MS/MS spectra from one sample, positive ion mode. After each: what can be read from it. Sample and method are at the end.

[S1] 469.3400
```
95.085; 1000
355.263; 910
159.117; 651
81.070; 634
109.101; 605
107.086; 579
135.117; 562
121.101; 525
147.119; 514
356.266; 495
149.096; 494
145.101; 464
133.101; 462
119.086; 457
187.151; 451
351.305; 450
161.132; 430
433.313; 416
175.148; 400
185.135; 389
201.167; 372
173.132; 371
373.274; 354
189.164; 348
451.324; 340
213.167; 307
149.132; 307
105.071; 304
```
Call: Formula C29H44N2O3 ([M+H]+), rings plus double bonds: 9. No structure assigned. It comes off at 4.6 min.
Annotated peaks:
  81.070 C6H9+
  95.085 C7H11+
  105.071 C8H9+
  107.086 C8H11+
  109.101 C8H13+
  119.086 C9H11+
  121.101 C9H13+
  133.101 C10H13+
  135.117 C10H15+
  145.101 C11H13+
  149.096 C10H13O+
  149.132 C11H17+
  159.117 C12H15+
  161.132 C12H17+
  173.132 C13H17+
  175.148 C13H19+
  189.164 C14H21+
  351.305 C26H39+
  355.263 C24H35O2+
  373.274 C24H37O3+ loss of C5H8N2

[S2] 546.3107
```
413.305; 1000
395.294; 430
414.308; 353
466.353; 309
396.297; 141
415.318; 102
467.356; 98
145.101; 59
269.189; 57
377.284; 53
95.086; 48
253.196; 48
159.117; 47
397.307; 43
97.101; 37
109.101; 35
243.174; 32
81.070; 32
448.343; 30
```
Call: The ion is C27H48NO8S+. Class: Steroids and steroid derivatives. It comes off at 4.4 min.
Annotated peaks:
  95.086 C7H11+
  145.101 C11H13+
  159.117 C12H15+
  253.196 C19H25+
  269.189 C19H25O+
  395.294 C24H43O2S+
  413.305 C24H45O3S+
  466.353 C27H48NO5+ loss of SO3

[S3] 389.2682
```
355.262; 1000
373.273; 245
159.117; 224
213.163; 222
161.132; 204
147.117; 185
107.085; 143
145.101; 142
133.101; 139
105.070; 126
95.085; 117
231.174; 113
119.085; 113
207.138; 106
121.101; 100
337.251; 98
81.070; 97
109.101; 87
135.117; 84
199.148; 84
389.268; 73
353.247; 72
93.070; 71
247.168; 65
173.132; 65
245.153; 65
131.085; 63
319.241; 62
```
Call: Level 3: related to the [M+H-2H2O]+ ion of Muricholic acid, CC(CCC(=O)O)C1CCC2C3C(O)C(O)C4CC(O)CCC4(C)C3CCC12C, with +O (+15.9949 Da). That gives C24H37O4+. Suggests an extra oxygen (hydroxylated or oxidized form). The link is tentative. It comes off at 4.4 min.
Annotated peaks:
  81.070 C6H9+
  93.070 C7H9+
  95.085 C7H11+
  105.070 C8H9+
  107.085 C8H11+
  109.101 C8H13+
  119.085 C9H11+
  121.101 C9H13+
  131.085 C10H11+
  133.101 C10H13+
  135.117 C10H15+
  145.101 C11H13+
  147.117 C11H15+
  159.117 C12H15+
  161.132 C12H17+
  173.132 C13H17+
  199.148 C15H19+
  207.138 C13H19O2+
  213.163 C16H21+
  231.174 C16H23O+
  245.153 C16H21O2+
  353.247 C24H33O2+ loss of 2 H2O
  389.268 C24H37O4+ (precursor)

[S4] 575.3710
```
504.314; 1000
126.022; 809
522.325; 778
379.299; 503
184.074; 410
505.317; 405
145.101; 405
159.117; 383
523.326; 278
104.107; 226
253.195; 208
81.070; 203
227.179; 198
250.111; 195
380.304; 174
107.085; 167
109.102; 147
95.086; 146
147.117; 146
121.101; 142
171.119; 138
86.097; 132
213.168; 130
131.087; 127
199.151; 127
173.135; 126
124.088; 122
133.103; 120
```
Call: Best formula C29H51NO7S as [M+NH4]+; not identified further. It comes off at 4.2 min.
Annotated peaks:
  81.070 C6H9+
  86.097 C5H12N+
  95.086 C7H11+
  104.107 C5H14NO+
  107.085 C8H11+
  109.102 C8H13+
  121.101 C9H13+
  126.022 C2H8NO3S+
  145.101 C11H13+
  147.117 C11H15+
  159.117 C12H15+
  171.119 C10H19S+
  173.135 C10H21S+
  199.151 C12H23S+
  213.168 C13H25S+
  227.179 C17H23+
  250.111 C10H20NO4S+
  253.195 C19H25+
  504.314 C29H46NO4S+ loss of H9NO3
  522.325 C29H48NO5S+ loss of 2 H2O + NH3

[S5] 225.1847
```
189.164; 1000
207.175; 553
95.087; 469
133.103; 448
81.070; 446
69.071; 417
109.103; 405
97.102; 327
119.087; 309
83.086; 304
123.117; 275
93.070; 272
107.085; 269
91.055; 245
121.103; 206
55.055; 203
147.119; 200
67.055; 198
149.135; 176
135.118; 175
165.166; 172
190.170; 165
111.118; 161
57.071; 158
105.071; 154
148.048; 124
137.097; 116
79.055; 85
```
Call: The ion is C14H25O2+. It comes off at 4.7 min.
Annotated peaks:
  55.055 C4H7+
  57.071 C4H9+
  67.055 C5H7+
  69.071 C5H9+
  79.055 C6H7+
  81.070 C6H9+
  83.086 C6H11+
  91.055 C7H7+
  93.070 C7H9+
  95.087 C7H11+
  97.102 C7H13+
  105.071 C8H9+
  107.085 C8H11+
  109.103 C8H13+
  111.118 C8H15+
  121.103 C9H13+
  123.117 C9H15+
  137.097 C9H13O+ loss of C5H12O
  189.164 C14H21+ loss of 2 H2O
  207.175 C14H23O+ loss of H2O

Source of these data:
Organism: Mus musculus
Acquired on: Q Exactive
Time: age 12.5 weeks
Genotype: Ldlr knockout
Medium: high-fat diet
Material: feces
Health: obstructive sleep apnea model
Method: RPLC positive mode Q Exactive
Treatment: intermittent hypoxia and hypercapnia
Title: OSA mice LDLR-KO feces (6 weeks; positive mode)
